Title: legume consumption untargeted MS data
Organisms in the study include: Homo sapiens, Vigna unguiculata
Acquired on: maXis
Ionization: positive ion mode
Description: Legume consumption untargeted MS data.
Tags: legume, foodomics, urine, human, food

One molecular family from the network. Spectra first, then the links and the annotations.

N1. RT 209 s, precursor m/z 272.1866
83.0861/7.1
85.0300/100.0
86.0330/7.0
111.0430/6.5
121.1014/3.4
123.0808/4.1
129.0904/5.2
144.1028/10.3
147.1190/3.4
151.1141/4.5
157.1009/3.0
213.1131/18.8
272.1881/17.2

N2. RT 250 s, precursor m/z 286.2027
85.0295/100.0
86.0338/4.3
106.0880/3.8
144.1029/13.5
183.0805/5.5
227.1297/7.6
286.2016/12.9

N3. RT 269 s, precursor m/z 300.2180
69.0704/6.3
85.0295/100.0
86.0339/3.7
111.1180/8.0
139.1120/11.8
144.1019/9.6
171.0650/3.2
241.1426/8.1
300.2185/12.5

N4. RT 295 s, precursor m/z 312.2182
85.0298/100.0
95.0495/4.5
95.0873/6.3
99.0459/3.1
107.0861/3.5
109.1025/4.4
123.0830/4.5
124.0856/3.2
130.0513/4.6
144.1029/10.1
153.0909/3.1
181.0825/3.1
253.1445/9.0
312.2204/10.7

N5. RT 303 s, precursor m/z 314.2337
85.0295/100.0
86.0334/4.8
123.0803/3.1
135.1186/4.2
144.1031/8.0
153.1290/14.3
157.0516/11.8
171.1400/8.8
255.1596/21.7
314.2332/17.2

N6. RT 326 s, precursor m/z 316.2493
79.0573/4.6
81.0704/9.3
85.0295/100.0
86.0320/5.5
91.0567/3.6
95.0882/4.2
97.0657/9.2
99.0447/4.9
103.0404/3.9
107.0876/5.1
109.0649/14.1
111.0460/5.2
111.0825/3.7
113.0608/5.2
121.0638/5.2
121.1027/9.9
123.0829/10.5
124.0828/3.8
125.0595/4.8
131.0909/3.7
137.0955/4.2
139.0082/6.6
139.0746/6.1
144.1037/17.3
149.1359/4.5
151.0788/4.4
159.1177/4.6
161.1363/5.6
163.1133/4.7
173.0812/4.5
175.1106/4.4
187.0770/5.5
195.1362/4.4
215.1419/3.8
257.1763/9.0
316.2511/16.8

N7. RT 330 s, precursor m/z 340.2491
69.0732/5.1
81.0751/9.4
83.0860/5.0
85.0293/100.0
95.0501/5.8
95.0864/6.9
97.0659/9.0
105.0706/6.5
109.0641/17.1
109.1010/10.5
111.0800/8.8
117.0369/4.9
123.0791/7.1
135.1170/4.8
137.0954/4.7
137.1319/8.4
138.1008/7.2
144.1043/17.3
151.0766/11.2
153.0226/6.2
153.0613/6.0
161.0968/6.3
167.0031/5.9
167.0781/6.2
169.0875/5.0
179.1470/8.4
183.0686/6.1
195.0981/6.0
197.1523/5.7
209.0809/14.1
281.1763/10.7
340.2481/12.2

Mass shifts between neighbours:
N4 = N3 +C (12.0002)
N6 = N4 +H4 (4.0311)
N3 = N1 +C2H4 (28.0314)
N3 = N2 +CH2 (14.0152)
N5 = N3 +CH2 (14.0157)
N7 = N5 +C2H2 (26.0154)

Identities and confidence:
N4: acylcarnitine; CAR 10:2; C17H29NO4; [M+H]+. The chain is known only by its carbons and double bonds.
N3: The ion is C16H30NO4+. Class: Fatty Acyls.
N6: Peaks explained: 144.1037 C7H14NO2+, 85.0295 C4H5O2+. acylcarnitine; CAR 10:0; C17H33NO4; [M+H]+.
N1: acylcarnitine; CAR 7:1; C14H25NO4; [M+H]+.
N2: Fragment formulas: 144.1029 C7H14NO2+, 85.0295 C4H5O2+. CAR 8:1, C15H27NO4, [M+H]+; acylcarnitine by its class-specific fragments.
N5: [M+H]+ of CAR 10:1, C17H31NO4 (rule-based lipid annotation).
N7: Peaks explained: 281.1763 C16H25O4+, 151.0766 C9H11O2+, 144.1043 C7H14NO2+, 85.0293 C4H5O2+. Level 3: CAR 12:2 | C19H33NO4 | [M+H]+.
